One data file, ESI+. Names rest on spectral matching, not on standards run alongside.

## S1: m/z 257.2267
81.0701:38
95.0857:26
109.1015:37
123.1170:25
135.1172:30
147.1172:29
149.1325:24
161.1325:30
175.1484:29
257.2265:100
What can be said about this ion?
Composition C19H29+; not identified further. Class: Steroids and steroid derivatives. Estimated probability 1.00. RT = 5.8 min.
Candidates, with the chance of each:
- 17% Androstane-3,17-diol, CC12CCC3C(CCC4CC(O)CCC43C)C1CCC2O as [M+H-2H2O]+
- 9% CC12CCCC1C1CC=C3CC(O)CCC3(C)C1CC2 as [M+H-H2O]+
- 9% CC12CCCC=C1CCC1C2CCC2(C)C(O)CCC12 as [M+H-H2O]+
- 65% not listed
Annotated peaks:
- 81.0701 C6H9+ loss of C13H20
- 95.0857 C7H11+ loss of C12H18
- 109.1015 C8H13+ loss of C11H16
- 123.1170 C9H15+ loss of C10H14
- 135.1172 C10H15+ loss of C9H14
- 147.1172 C11H15+ loss of C8H14
- 149.1325 C11H17+ loss of C8H12
- 161.1325 C12H17+ loss of C7H12
- 175.1484 C13H19+ loss of C6H10
- 257.2265 precursor

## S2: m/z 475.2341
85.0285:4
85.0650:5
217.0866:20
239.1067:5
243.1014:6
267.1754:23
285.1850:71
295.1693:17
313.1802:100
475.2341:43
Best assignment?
Composition C26H35O8+; not identified further. Estimated probability 0.92. RT = 3.2 min.
Annotated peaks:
- 85.0650 C5H9O+
- 217.0866 C13H13O3+
- 239.1067 C16H15O2+
- 243.1014 C15H15O3+
- 267.1754 C19H23O+
- 285.1850 C19H25O2+ loss of C7H10O6
- 295.1693 C20H23O2+ loss of C6H12O6
- 313.1802 C20H25O3+ loss of C6H10O5
- 475.2341 precursor

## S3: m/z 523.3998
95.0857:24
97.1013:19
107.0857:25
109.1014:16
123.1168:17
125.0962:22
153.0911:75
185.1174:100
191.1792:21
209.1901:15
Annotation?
Ion formula probably C31H55O6+. This ion alone may not settle the call. Estimated probability 0.63. RT = 5.8 min.
Annotated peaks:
- 95.0857 C7H11+
- 97.1013 C7H13+
- 107.0857 C8H11+
- 109.1014 C8H13+
- 123.1168 C9H15+
- 125.0962 C8H13O+
- 153.0911 C9H13O2+
- 185.1174 C10H17O3+
- 191.1792 C14H23+
- 209.1901 C14H25O+

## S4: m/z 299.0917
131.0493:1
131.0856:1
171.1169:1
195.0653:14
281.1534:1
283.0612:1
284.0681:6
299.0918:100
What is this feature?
C17H15O5+; most likely C17H14O5 as [M+H]+. No structure assigned. Estimated probability 0.84. RT = 4.9 min.
Annotated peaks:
- 131.0493 C9H7O+ loss of C8H8O4
- 131.0856 C10H11+ loss of C7H4O5
- 195.0653 C10H11O4+ loss of C7H4O
- 283.0612 C16H11O5+ loss of CH4
- 284.0681 C16H12O5+•
- 299.0918 precursor

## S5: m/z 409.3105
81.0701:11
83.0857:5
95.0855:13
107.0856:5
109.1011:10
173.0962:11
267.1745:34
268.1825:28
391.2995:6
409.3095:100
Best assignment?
Ion formula probably C28H41O2+. Estimated probability 0.80. RT = 5.7 min.
Annotated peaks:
- 81.0701 C6H9+
- 83.0857 C6H11+
- 95.0855 C7H11+
- 107.0856 C8H11+
- 109.1011 C8H13+
- 173.0962 C12H13O+
- 267.1745 C19H23O+ loss of C9H18O
- 268.1825 C19H24O+•
- 391.2995 C28H39O+ loss of H2O
- 409.3095 precursor

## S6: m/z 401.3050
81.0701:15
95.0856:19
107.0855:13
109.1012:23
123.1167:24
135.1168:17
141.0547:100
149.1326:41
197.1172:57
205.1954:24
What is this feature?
Composition C26H41O3+; not identified further. Class: Prenol lipids. Estimated probability 1.00. RT = 5.8 min.
Annotated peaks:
- 81.0701 C6H9+
- 95.0856 C7H11+
- 107.0855 C8H11+
- 109.1012 C8H13+
- 123.1167 C9H15+
- 135.1168 C10H15+
- 141.0547 C7H9O3+
- 149.1326 C11H17+
- 197.1172 C11H17O3+
- 205.1954 C15H25+ loss of C11H16O3

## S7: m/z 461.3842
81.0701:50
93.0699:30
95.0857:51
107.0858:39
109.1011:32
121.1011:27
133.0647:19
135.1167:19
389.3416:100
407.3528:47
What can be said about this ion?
C26H53O6+; most likely C26H52O6 as [M+H]+. No structure assigned. Estimated probability 0.91. RT = 5.0 min.
Candidates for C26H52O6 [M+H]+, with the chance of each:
- 11% 2,16,17,21-tetrahydroxyhexacosanoic acid, CCCCCC(O)CCCC(O)C(O)CCCCCCCCCCCCCC(O)C(=O)O
- 3% [1,2,2,3,3-pentakis(hydroxymethyl)cycloicosyl]methanol, OCC1(CO)CCCCCCCCCCCCCCCCCC(CO)(CO)C1(CO)CO
- 86% not listed
Annotated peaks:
- 81.0701 C6H9+
- 93.0699 C7H9+
- 95.0857 C7H11+
- 107.0858 C8H11+
- 109.1011 C8H13+
- 121.1011 C9H13+
- 133.0647 C9H9O+
- 135.1167 C10H15+
- 389.3416 C26H45O2+ loss of H8O4
- 407.3528 C26H47O3+ loss of 3 H2O

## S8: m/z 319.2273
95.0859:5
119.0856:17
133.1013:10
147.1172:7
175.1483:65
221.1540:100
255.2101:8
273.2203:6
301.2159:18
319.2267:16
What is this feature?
Composition C20H31O3+; not identified further. Estimated probability 0.99. RT = 5.2 min.
Annotated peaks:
- 95.0859 C7H11+
- 119.0856 C9H11+
- 133.1013 C10H13+ loss of C10H18O3
- 147.1172 C11H15+ loss of C9H16O3
- 175.1483 C13H19+ loss of C7H12O3
- 221.1540 C14H21O2+ loss of C6H10O
- 255.2101 C19H27+ loss of CH2O2 + H2O
- 273.2203 C19H29O+ loss of CH2O2
- 301.2159 C20H29O2+ loss of H2O
- 319.2267 precursor

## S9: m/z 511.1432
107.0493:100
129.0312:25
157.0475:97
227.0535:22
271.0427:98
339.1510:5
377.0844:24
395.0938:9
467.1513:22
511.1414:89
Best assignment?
C21H28NaO13+; most likely C21H28O13 as [M+Na]+. No structure assigned. Class: Organooxygen compounds. Estimated probability 0.98. RT = 2.1 min.
Annotated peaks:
- 107.0493 C7H7O+
- 129.0312 C7H6NaO+
- 157.0475 C5H10NaO4+
- 227.0535 C8H12NaO6+
- 271.0427 C9H12NaO8+
- 377.0844 C16H18NaO9+ loss of C5H10O4
- 395.0938 C16H20NaO10+ loss of C5H8O3
- 467.1513 C20H28NaO11+ loss of CO2
- 511.1414 precursor

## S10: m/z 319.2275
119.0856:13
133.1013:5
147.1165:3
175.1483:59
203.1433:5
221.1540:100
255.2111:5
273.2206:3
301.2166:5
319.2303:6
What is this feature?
Composition C20H31O3+; not identified further. Estimated probability 0.99. RT = 5.5 min.
Annotated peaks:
- 119.0856 C9H11+
- 133.1013 C10H13+ loss of C10H18O3
- 175.1483 C13H19+ loss of C7H12O3
- 203.1433 C14H19O+ loss of C6H12O2
- 221.1540 C14H21O2+ loss of C6H10O
- 255.2111 C19H27+ loss of CH2O2 + H2O
- 301.2166 C20H29O2+ loss of H2O
- 319.2303 precursor

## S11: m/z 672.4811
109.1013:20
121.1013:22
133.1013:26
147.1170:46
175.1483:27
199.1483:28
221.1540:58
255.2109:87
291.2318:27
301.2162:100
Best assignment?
C40H66NO7+; most likely C40H62O7 as [M+NH4]+. No structure assigned. Class: Prenol lipids. Estimated probability 0.92. RT = 5.5 min.
Annotated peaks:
- 109.1013 C8H13+
- 121.1013 C9H13+
- 133.1013 C10H13+
- 147.1170 C11H15+
- 175.1483 C13H19+
- 199.1483 C15H19+
- 221.1540 C14H21O2+
- 255.2109 C19H27+
- 291.2318 C19H31O2+
- 301.2162 C20H29O2+

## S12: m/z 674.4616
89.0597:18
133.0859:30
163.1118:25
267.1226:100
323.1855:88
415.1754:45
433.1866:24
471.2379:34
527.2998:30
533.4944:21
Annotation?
Composition C39H64NO8+; not identified further. Class: Benzene and substituted derivatives. Estimated probability 0.94. RT = 5.6 min.
Annotated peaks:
- 163.1118 C11H15O+
- 267.1226 C14H19O5+
- 323.1855 C18H27O5+
- 433.1866 C23H29O8+

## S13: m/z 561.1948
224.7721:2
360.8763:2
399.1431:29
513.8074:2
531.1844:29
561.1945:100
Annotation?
Composition C26H34NaO12+; not identified further. Estimated probability 0.96. RT = 2.0 min.
Candidates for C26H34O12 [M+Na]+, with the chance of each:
- 22% Diosbulbinoside F, COC(=O)C1CC(O)CC2C1=C(OC1OC(CO)C(O)C(O)C1O)CC1C(=O)OC(c3ccoc3)CC12C
- 78% not listed
Annotated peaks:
- 399.1431 C20H24NaO7+ loss of C6H10O5
- 531.1844 C25H32NaO11+ loss of CH2O
- 561.1945 precursor

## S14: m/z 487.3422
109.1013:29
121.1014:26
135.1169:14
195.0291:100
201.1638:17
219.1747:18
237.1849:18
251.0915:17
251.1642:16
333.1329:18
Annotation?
Composition C30H47O5+; not identified further. Estimated probability 0.99. RT = 5.4 min.
Annotated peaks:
- 109.1013 C8H13+
- 121.1014 C9H13+
- 135.1169 C10H15+
- 195.0291 C9H7O5+
- 201.1638 C15H21+
- 219.1747 C15H23O+
- 237.1849 C15H25O2+
- 251.0915 C13H15O5+
- 251.1642 C15H23O3+

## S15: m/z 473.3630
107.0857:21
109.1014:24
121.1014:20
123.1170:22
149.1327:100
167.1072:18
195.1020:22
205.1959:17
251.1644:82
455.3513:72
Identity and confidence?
C30H49O4+; most likely C30H48O4 as [M+H]+. No structure assigned. Estimated probability 0.86. RT = 5.8 min.
Annotated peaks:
- 107.0857 C8H11+
- 109.1014 C8H13+
- 121.1014 C9H13+
- 123.1170 C9H15+
- 149.1327 C11H17+
- 167.1072 C10H15O2+
- 195.1020 C11H15O3+
- 205.1959 C15H25+
- 251.1644 C15H23O3+
- 455.3513 C30H47O3+ loss of H2O

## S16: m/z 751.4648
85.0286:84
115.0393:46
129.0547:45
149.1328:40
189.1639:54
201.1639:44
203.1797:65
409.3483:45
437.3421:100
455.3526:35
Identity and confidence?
alpha-Hederin, C41H66O12, [M+H]+, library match (level 2). SMILES C1(OC2OC(C)C(O)C(O)C2O)C(OC2CCC3(C)C(CCC4(C)C3CC=C3C5CC(C)(C)CCC5(C(=O)O)CCC34C)C2(C)CO)OCC(O)C1O No standard was run, so an isomer is possible. Class: Lipids and lipid-like molecules > Prenol lipids. RT = 4.6 min.
Annotated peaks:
- 85.0286 C4H5O2+
- 115.0393 C5H7O3+
- 129.0547 C6H9O3+
- 149.1328 C11H17+
- 189.1639 C14H21+
- 201.1639 C15H21+
- 203.1797 C15H23+
- 409.3483 C29H45O+
- 437.3421 C30H45O2+
- 455.3526 C30H47O3+

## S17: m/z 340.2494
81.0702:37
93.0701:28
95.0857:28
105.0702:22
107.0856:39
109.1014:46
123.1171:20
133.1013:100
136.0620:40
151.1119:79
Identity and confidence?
C19H34NO4+; most likely C19H30O4 as [M+NH4]+. No structure assigned. Estimated probability 0.95. RT = 5.4 min.
Annotated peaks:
- 81.0702 C6H9+
- 93.0701 C7H9+
- 95.0857 C7H11+
- 105.0702 C8H9+
- 107.0856 C8H11+
- 109.1014 C8H13+
- 123.1171 C9H15+
- 133.1013 C10H13+
- 151.1119 C10H15O+ loss of C9H19NO3

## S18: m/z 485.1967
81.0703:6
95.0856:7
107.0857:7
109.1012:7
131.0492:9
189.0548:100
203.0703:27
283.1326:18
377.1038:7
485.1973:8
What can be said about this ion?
Composition C30H29O6+; not identified further. Class: Coumarins and derivatives. Estimated probability 0.95. RT = 5.4 min.
Candidates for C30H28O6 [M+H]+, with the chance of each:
- 7% Thamnosin, COc1cc2oc(=O)ccc2cc1C=CC1(C)CCC(C)=CC1c1cc2ccc(=O)oc2cc1OC
- 4% C=C(C)C1C(c2c(OC)ccc3ccc(=O)oc23)C=C(C)CC1c1c(OC)ccc2ccc(=O)oc12
- 4% COc1ccc2ccc(=O)oc2c1C=CC1(C)CCC(C)=CC1c1c(OC)ccc2ccc(=O)oc12
- 85% not listed
Annotated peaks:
- 81.0703 C6H9+
- 95.0856 C7H11+
- 107.0857 C8H11+
- 109.1012 C8H13+
- 131.0492 C9H7O+
- 189.0548 C11H9O3+
- 203.0703 C12H11O3+
- 283.1326 C18H19O3+
- 377.1038 C22H17O6+ loss of C8H12
- 485.1973 precursor

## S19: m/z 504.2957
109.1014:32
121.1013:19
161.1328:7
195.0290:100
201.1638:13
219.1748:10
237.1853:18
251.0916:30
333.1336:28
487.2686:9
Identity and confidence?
C28H42NO7+; most likely C28H38O7 as [M+NH4]+. No structure assigned. Estimated probability 0.95. RT = 5.4 min.
Candidates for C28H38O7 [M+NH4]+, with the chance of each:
- 19% Macrocarpal N, CC(=O)CCC1C(C2C(=O)CCC2(C)C(CC(C)C)c2c(O)c(C=O)c(O)c(C=O)c2O)C1(C)C
- 81% not listed
Annotated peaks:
- 109.1014 C8H13+
- 121.1013 C9H13+
- 161.1328 C12H17+
- 195.0290 C9H7O5+
- 201.1638 C15H21+
- 219.1748 C15H23O+
- 237.1853 C15H25O2+
- 251.0916 C13H15O5+
- 333.1336 C18H21O6+ loss of C10H21NO
- 487.2686 C28H39O7+ loss of NH3

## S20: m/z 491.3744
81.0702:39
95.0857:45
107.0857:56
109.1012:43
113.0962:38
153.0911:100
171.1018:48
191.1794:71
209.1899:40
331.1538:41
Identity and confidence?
Composition C30H51O5+; not identified further. Estimated probability 0.99. RT = 5.7 min.
Annotated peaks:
- 81.0702 C6H9+
- 95.0857 C7H11+
- 107.0857 C8H11+
- 109.1012 C8H13+
- 113.0962 C7H13O+
- 153.0911 C9H13O2+
- 171.1018 C9H15O3+
- 191.1794 C14H23+
- 209.1899 C14H25O+

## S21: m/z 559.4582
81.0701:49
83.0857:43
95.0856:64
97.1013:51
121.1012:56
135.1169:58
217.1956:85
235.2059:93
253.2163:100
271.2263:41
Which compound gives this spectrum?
C32H63O7+; most likely C32H62O7 as [M+H]+. No structure assigned. Estimated probability 0.94. RT = 5.2 min.
Candidates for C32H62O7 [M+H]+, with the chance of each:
- 17% O=C(O)CCCCCCCCC(O)CCCCCCOC(=O)CCCCCCCCC(O)CCCCCCO
- 6% O=C(O)CCCCCCCCC(CCCCCCO)OC(=O)CCCCCCCCC(O)CCCCCCO
- 77% not listed
Annotated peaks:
- 81.0701 C6H9+
- 83.0857 C6H11+
- 95.0856 C7H11+
- 97.1013 C7H13+
- 121.1012 C9H13+
- 135.1169 C10H15+
- 217.1956 C16H25+
- 235.2059 C16H27O+
- 253.2163 C16H29O2+
- 271.2263 C16H31O3+

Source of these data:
Source: Cucumis melo
Mass spectrometer: Q Exactive
Sample: treatment: Pseudomonas 1606; material: root
Dataset: bacterized plants
